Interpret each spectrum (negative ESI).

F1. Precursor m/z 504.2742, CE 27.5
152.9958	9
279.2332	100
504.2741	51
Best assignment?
Ion C24H43NO8P-, likely [M-H]- of C24H44NO8P; structure open. Class: Glycerophospholipids. (p = 0.99).
Peak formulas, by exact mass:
m/z 152.9958 C3H6O5P-
m/z 279.2332 C18H31O2-
m/z 504.2741 C24H43NO8P- precursor
Ranked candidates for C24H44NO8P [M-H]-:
CCCCCC=CCC=CCCCCCCCC(=O)OCC(O)COP(=O)(O)OCCNC=O (in silico) 0.18
CCCCC=CCC=CCCCCCCCC(=O)NCCOP(=O)(O)OCC(O)COC(C)=O 0.06
something else 0.76

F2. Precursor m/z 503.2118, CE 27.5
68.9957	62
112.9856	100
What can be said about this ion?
Unknown.

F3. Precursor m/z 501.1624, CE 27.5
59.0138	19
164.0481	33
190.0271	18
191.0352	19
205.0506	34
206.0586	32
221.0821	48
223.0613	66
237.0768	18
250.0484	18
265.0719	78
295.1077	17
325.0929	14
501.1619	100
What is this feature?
Ion C22H29O13-, likely [M-H]- of C22H30O13; structure open. (p = 0.99).
Peak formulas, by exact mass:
m/z 59.0138 C2H3O2-
m/z 164.0481 C9H8O3-•
m/z 190.0271 C10H6O4-•
m/z 191.0352 C10H7O4-
m/z 205.0506 C11H9O4-
m/z 206.0586 C11H10O4-•
m/z 221.0821 C12H13O4-
m/z 223.0613 C11H11O5-
m/z 237.0768 C12H13O5-
m/z 250.0484 C12H10O6-•
m/z 265.0719 C13H13O6-
m/z 325.0929 C15H17O8-
m/z 501.1619 C22H29O13- precursor
Ranked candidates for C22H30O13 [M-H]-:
COc1cc(C=CC(=O)OCC2OC(OC(C)(CCO)C(=O)O)C(O)C(O)C2O)cc(OC)c1O (in silico) 0.07
COc1cc(C=CC(=O)OCC2OC(OC(C)(C)C(O)C(=O)O)C(O)C(O)C2O)cc(OC)c1O (in silico) 0.03
something else 0.90

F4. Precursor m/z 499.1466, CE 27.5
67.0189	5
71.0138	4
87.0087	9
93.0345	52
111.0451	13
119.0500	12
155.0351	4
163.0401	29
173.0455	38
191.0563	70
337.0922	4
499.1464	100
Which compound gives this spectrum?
Ion C22H27O13-, likely [M-H]- of C22H28O13; structure open. (p = 1.00).
Peak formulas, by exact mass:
m/z 67.0189 C4H3O-
m/z 71.0138 C3H3O2-
m/z 87.0087 C3H3O3-
m/z 93.0345 C6H5O-
m/z 111.0451 C6H7O2-
m/z 119.0500 C8H7O-
m/z 155.0351 C7H7O4-
m/z 163.0401 C9H7O3-
m/z 173.0455 C7H9O5-
m/z 191.0563 C7H11O6-
m/z 337.0922 C16H17O8-
m/z 499.1464 C22H27O13- precursor

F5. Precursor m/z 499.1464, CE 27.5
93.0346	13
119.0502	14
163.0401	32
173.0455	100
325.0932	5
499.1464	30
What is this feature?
Ion C22H27O13-, likely [M-H]- of C22H28O13; structure open. Class: Organooxygen compounds. (p = 1.00).
Peak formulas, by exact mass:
m/z 93.0346 C6H5O-
m/z 119.0502 C8H7O-
m/z 163.0401 C9H7O3-
m/z 173.0455 C7H9O5-
m/z 325.0932 C15H17O8-
m/z 499.1464 C22H27O13- precursor

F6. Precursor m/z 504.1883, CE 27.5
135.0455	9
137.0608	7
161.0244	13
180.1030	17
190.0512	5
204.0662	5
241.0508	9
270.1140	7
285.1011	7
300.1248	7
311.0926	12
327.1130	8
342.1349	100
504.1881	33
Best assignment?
Ion C25H30NO10-, likely [M-H]- of C25H31NO10; structure open. (p = 0.99).
Peak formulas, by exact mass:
m/z 135.0455 C8H7O2-
m/z 137.0608 C8H9O2-
m/z 161.0244 C9H5O3-
m/z 180.1030 C10H14NO2-
m/z 190.0512 C10H8NO3-
m/z 204.0662 C11H10NO3-
m/z 241.0508 C14H9O4-
m/z 270.1140 C16H16NO3-
m/z 300.1248 C17H18NO4-
m/z 311.0926 C18H15O5-
m/z 342.1349 C19H20NO5-
m/z 504.1881 C25H30NO10- precursor

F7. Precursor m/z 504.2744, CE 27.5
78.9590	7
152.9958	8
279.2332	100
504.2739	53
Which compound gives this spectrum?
Ion C24H43NO8P-, likely [M-H]- of C24H44NO8P; structure open. Class: Glycerophospholipids. (p = 0.99).
Peak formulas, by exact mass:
m/z 78.9590 O3P-
m/z 152.9958 C3H6O5P-
m/z 279.2332 C18H31O2-
m/z 504.2739 C24H43NO8P- precursor
Ranked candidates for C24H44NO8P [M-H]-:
CCCCCC=CCC=CCCCCCCCC(=O)OCC(O)COP(=O)(O)OCCNC=O (in silico) 0.18
CCCCC=CCC=CCCCCCCCC(=O)NCCOP(=O)(O)OCC(O)COC(C)=O 0.06
something else 0.76

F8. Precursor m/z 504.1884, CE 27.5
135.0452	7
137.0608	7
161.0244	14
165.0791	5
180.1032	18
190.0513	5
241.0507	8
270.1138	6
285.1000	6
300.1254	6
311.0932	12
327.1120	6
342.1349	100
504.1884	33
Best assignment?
Ion C25H30NO10-, likely [M-H]- of C25H31NO10; structure open. (p = 0.99).
Peak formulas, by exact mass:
m/z 135.0452 C8H7O2-
m/z 137.0608 C8H9O2-
m/z 161.0244 C9H5O3-
m/z 180.1032 C10H14NO2-
m/z 190.0513 C10H8NO3-
m/z 241.0507 C14H9O4-
m/z 270.1138 C16H16NO3-
m/z 300.1254 C17H18NO4-
m/z 311.0932 C18H15O5-
m/z 342.1349 C19H20NO5-
m/z 504.1884 C25H30NO10- precursor

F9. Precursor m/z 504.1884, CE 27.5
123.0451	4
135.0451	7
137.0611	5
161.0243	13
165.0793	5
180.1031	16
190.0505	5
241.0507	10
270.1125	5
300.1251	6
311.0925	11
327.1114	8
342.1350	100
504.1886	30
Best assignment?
Ion C25H30NO10-, likely [M-H]- of C25H31NO10; structure open. (p = 0.99).
Peak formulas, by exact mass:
m/z 123.0451 C7H7O2-
m/z 135.0451 C8H7O2-
m/z 137.0611 C8H9O2-
m/z 161.0243 C9H5O3-
m/z 180.1031 C10H14NO2-
m/z 190.0505 C10H8NO3-
m/z 241.0507 C14H9O4-
m/z 300.1251 C17H18NO4-
m/z 311.0925 C18H15O5-
m/z 342.1350 C19H20NO5-
m/z 504.1886 C25H30NO10- precursor

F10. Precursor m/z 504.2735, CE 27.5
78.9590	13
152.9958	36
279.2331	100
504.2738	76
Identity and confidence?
Ion C24H43NO8P-, likely [M-H]- of C24H44NO8P; structure open. Class: Glycerophospholipids. (p = 0.99).
Peak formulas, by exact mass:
m/z 78.9590 O3P-
m/z 152.9958 C3H6O5P-
m/z 279.2331 C18H31O2-
m/z 504.2738 C24H43NO8P- precursor
Ranked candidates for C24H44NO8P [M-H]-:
CCCCCC=CCC=CCCCCCCCC(=O)OCC(O)COP(=O)(O)OCCNC=O (in silico) 0.18
CCCCC=CCC=CCCCCCCCC(=O)NCCOP(=O)(O)OCC(O)COC(C)=O 0.06
something else 0.76

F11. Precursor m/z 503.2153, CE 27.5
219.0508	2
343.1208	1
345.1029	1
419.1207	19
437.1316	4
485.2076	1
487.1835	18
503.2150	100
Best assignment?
No annotation.

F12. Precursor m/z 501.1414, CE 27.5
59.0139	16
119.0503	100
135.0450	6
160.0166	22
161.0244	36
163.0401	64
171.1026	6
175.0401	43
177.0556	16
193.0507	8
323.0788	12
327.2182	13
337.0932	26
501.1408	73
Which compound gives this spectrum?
The ion is C25H25O11-. (p = 1.00).
Peak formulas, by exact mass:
m/z 59.0139 C2H3O2-
m/z 119.0503 C8H7O-
m/z 135.0450 C8H7O2-
m/z 161.0244 C9H5O3-
m/z 163.0401 C9H7O3-
m/z 171.1026 C9H15O3-
m/z 175.0401 C10H7O3-
m/z 177.0556 C10H9O3-
m/z 193.0507 C10H9O4-
m/z 323.0788 C15H15O8-
m/z 337.0932 C16H17O8-
m/z 501.1408 C25H25O11- precursor

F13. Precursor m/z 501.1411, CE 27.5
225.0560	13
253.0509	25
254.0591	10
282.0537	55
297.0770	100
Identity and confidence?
Ion C25H25O11-, likely [M-H]- of C25H26O11; structure open. (p = 0.93).
Peak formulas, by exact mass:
m/z 225.0560 C14H9O3-
m/z 253.0509 C15H9O4-
m/z 254.0591 C15H10O4-•
m/z 282.0537 C16H10O5-•
m/z 297.0770 C17H13O5-
Ranked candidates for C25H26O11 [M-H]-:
COc1cc2c(cc1C1=Cc3ccc(OC4OC(COC(C)=O)C(O)C(O)C4O)cc3OC1)OCO2 0.30
something else 0.70

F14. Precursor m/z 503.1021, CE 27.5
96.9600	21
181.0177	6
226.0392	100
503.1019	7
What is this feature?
Unassigned.

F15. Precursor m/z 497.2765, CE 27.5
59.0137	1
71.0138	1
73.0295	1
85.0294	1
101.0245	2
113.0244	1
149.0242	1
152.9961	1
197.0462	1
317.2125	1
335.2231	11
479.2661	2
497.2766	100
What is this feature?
Ion C26H41O9-, likely [M-H]- of C26H42O9; structure open. Class: Prenol lipids. (p = 0.95).
Peak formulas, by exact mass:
m/z 59.0137 C2H3O2-
m/z 71.0138 C3H3O2-
m/z 73.0295 C3H5O2-
m/z 85.0294 C4H5O2-
m/z 101.0245 C4H5O3-
m/z 113.0244 C5H5O3-
m/z 149.0242 C8H5O3-
m/z 197.0462 C9H9O5-
m/z 317.2125 C20H29O3-
m/z 335.2231 C20H31O4-
m/z 479.2661 C26H39O8- loss of H2O
m/z 497.2766 C26H41O9- precursor

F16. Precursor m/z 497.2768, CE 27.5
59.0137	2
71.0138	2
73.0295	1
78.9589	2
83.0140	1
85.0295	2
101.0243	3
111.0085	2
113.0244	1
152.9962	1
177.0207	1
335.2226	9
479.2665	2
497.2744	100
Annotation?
Ion C26H41O9-, likely [M-H]- of C26H42O9; structure open. Class: Prenol lipids. (p = 0.93).
Peak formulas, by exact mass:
m/z 59.0137 C2H3O2-
m/z 71.0138 C3H3O2-
m/z 73.0295 C3H5O2-
m/z 83.0140 C4H3O2-
m/z 85.0295 C4H5O2-
m/z 101.0243 C4H5O3-
m/z 111.0085 C5H3O3-
m/z 113.0244 C5H5O3-
m/z 335.2226 C20H31O4-
m/z 479.2665 C26H39O8- loss of H2O
m/z 497.2744 C26H41O9- precursor

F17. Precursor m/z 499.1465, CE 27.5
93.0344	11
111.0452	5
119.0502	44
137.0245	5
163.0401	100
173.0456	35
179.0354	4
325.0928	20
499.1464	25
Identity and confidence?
The ion is C22H27O13-. (p = 1.00).
Peak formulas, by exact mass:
m/z 93.0344 C6H5O-
m/z 111.0452 C6H7O2-
m/z 119.0502 C8H7O-
m/z 137.0245 C7H5O3-
m/z 163.0401 C9H7O3-
m/z 173.0456 C7H9O5-
m/z 179.0354 C9H7O4-
m/z 325.0928 C15H17O8-
m/z 499.1464 C22H27O13- precursor

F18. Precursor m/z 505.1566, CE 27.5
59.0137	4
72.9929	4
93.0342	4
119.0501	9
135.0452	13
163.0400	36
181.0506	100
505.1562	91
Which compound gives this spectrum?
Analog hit: Regaloside I | CC(=O)OCC(COC1OC(CO)C(O)C(O)C1O)OC(=O)C=Cc1ccc(O)cc1 | [M+HCOO]- | delta +18.0106 | +H2O. 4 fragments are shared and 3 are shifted. Ion formula C21H29O14-. The link is tentative.
Peak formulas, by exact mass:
m/z 59.0137 C2H3O2-
m/z 119.0501 C8H7O-
m/z 135.0452 C8H7O2-
m/z 163.0400 C9H7O3-
m/z 181.0506 C9H9O4-
m/z 505.1562 C21H29O14- precursor

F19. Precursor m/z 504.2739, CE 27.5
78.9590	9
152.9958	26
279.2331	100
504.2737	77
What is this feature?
Ion C24H43NO8P-, likely [M-H]- of C24H44NO8P; structure open. Class: Glycerophospholipids. (p = 0.99).
Peak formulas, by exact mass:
m/z 78.9590 O3P-
m/z 152.9958 C3H6O5P-
m/z 279.2331 C18H31O2-
m/z 504.2737 C24H43NO8P- precursor
Ranked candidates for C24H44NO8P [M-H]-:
CCCCCC=CCC=CCCCCCCCC(=O)OCC(O)COP(=O)(O)OCCNC=O (in silico) 0.18
CCCCC=CCC=CCCCCCCCC(=O)NCCOP(=O)(O)OCC(O)COC(C)=O 0.06
something else 0.76

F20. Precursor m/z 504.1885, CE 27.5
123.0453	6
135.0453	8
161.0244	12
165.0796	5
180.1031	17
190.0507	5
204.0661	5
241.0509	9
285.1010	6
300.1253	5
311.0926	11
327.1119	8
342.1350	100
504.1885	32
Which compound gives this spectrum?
Ion C25H30NO10-, likely [M-H]- of C25H31NO10; structure open. (p = 0.99).
Peak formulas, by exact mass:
m/z 123.0453 C7H7O2-
m/z 135.0453 C8H7O2-
m/z 161.0244 C9H5O3-
m/z 180.1031 C10H14NO2-
m/z 190.0507 C10H8NO3-
m/z 204.0661 C11H10NO3-
m/z 241.0509 C14H9O4-
m/z 300.1253 C17H18NO4-
m/z 311.0926 C18H15O5-
m/z 342.1350 C19H20NO5-
m/z 504.1885 C25H30NO10- precursor

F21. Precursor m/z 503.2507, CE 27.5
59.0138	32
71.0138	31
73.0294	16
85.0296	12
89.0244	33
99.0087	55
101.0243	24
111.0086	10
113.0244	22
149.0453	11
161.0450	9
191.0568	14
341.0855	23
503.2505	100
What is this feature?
Ion C24H39O11-, likely [M-H]- of C24H40O11; structure open. (p = 0.95).
Peak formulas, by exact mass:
m/z 59.0138 C2H3O2-
m/z 71.0138 C3H3O2-
m/z 73.0294 C3H5O2-
m/z 85.0296 C4H5O2-
m/z 89.0244 C3H5O3-
m/z 99.0087 C4H3O3-
m/z 101.0243 C4H5O3-
m/z 111.0086 C5H3O3-
m/z 113.0244 C5H5O3-
m/z 149.0453 C5H9O5-
m/z 161.0450 C6H9O5-
m/z 191.0568 C7H11O6-
m/z 503.2505 C24H39O11- precursor

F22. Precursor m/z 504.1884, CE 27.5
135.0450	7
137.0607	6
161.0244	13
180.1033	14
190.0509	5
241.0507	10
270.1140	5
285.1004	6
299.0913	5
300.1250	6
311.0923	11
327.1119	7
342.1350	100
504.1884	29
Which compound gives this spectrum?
Ion C25H30NO10-, likely [M-H]- of C25H31NO10; structure open. (p = 0.99).
Peak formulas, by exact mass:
m/z 135.0450 C8H7O2-
m/z 137.0607 C8H9O2-
m/z 161.0244 C9H5O3-
m/z 180.1033 C10H14NO2-
m/z 190.0509 C10H8NO3-
m/z 241.0507 C14H9O4-
m/z 270.1140 C16H16NO3-
m/z 300.1250 C17H18NO4-
m/z 311.0923 C18H15O5-
m/z 342.1350 C19H20NO5-
m/z 504.1884 C25H30NO10- precursor

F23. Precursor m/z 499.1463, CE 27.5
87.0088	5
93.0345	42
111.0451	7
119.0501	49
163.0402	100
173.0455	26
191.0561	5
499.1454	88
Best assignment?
Ion C22H27O13-, likely [M-H]- of C22H28O13; structure open. (p = 0.96).
Peak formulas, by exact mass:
m/z 87.0088 C3H3O3-
m/z 93.0345 C6H5O-
m/z 111.0451 C6H7O2-
m/z 119.0501 C8H7O-
m/z 163.0402 C9H7O3-
m/z 173.0455 C7H9O5-
m/z 191.0561 C7H11O6-
m/z 499.1454 C22H27O13- precursor

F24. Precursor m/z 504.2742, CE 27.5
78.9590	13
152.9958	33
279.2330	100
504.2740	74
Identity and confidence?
Ion C24H43NO8P-, likely [M-H]- of C24H44NO8P; structure open. Class: Glycerophospholipids. (p = 0.99).
Peak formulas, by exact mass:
m/z 78.9590 O3P-
m/z 152.9958 C3H6O5P-
m/z 279.2330 C18H31O2-
m/z 504.2740 C24H43NO8P- precursor
Ranked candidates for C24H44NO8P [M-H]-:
CCCCCC=CCC=CCCCCCCCC(=O)OCC(O)COP(=O)(O)OCCNC=O (in silico) 0.18
CCCCC=CCC=CCCCCCCCC(=O)NCCOP(=O)(O)OCC(O)COC(C)=O 0.06
something else 0.76

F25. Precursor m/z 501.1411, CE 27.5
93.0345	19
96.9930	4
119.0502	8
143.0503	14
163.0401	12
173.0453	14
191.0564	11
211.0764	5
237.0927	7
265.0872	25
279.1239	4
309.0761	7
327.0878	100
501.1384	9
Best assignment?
Ion C25H25O11-, likely [M-H]- of C25H26O11; structure open. Class: Organooxygen compounds. (p = 0.99).
Peak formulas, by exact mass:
m/z 93.0345 C6H5O-
m/z 96.9930 C4HO3-
m/z 119.0502 C8H7O-
m/z 143.0503 C10H7O-
m/z 163.0401 C9H7O3-
m/z 173.0453 C7H9O5-
m/z 191.0564 C7H11O6-
m/z 211.0764 C14H11O2-
m/z 237.0927 C16H13O2-
m/z 265.0872 C17H13O3-
m/z 279.1239 C15H19O5-
m/z 309.0761 C18H13O5-
m/z 327.0878 C18H15O6-
m/z 501.1384 C25H25O11- precursor
Ranked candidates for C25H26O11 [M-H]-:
O=C(O)C1C(c2ccc(O)cc2)C(C(=O)OC2CC(O)(C(=O)O)CC(O)C2O)C1c1ccc(O)cc1 (in silico) 0.15
something else 0.85

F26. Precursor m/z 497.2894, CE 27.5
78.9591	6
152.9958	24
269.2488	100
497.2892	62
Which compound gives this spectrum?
Lipid: LPG 17:0 (C23H47O9P, [M-H]-). Branching and the place of the chain on the backbone are not determined.
Peak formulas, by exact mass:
m/z 78.9591 O3P-
m/z 152.9958 C3H6O5P-
m/z 269.2488 C17H33O2-
m/z 497.2892 C23H46O9P- precursor

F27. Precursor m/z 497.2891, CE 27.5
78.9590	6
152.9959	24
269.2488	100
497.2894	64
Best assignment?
[M-H]- of LPG 17:0, C23H47O9P (rule-based lipid annotation).
Peak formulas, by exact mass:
m/z 78.9590 O3P-
m/z 152.9959 C3H6O5P-
m/z 269.2488 C17H33O2-
m/z 497.2894 C23H46O9P- precursor

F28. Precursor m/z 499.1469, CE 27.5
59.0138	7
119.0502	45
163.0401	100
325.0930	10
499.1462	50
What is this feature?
Ion C22H27O13-, likely [M-H]- of C22H28O13; structure open. (p = 0.99).
Peak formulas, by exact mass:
m/z 59.0138 C2H3O2-
m/z 119.0502 C8H7O-
m/z 163.0401 C9H7O3-
m/z 325.0930 C15H17O8-
m/z 499.1462 C22H27O13- precursor

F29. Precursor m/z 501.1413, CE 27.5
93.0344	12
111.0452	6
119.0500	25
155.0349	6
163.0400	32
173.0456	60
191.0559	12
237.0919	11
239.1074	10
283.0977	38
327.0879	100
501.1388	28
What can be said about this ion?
The ion is C25H25O11-. Class: Organooxygen compounds. (p = 0.99).
Peak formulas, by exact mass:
m/z 93.0344 C6H5O-
m/z 111.0452 C6H7O2-
m/z 119.0500 C8H7O-
m/z 155.0349 C7H7O4-
m/z 163.0400 C9H7O3-
m/z 173.0456 C7H9O5-
m/z 191.0559 C7H11O6-
m/z 237.0919 C16H13O2-
m/z 239.1074 C16H15O2-
m/z 283.0977 C17H15O4-
m/z 327.0879 C18H15O6-
m/z 501.1388 C25H25O11- precursor

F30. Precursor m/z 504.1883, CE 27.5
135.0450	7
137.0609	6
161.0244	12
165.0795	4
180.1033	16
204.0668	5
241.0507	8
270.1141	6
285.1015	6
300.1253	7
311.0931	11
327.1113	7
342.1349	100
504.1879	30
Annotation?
Ion C25H30NO10-, likely [M-H]- of C25H31NO10; structure open. (p = 0.99).
Peak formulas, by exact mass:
m/z 135.0450 C8H7O2-
m/z 137.0609 C8H9O2-
m/z 161.0244 C9H5O3-
m/z 180.1033 C10H14NO2-
m/z 204.0668 C11H10NO3-
m/z 241.0507 C14H9O4-
m/z 270.1141 C16H16NO3-
m/z 300.1253 C17H18NO4-
m/z 311.0931 C18H15O5-
m/z 342.1349 C19H20NO5-
m/z 504.1879 C25H30NO10- precursor

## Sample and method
Species named by the depositors: Coptis chinensis
Instrument: Q Exactive
Title: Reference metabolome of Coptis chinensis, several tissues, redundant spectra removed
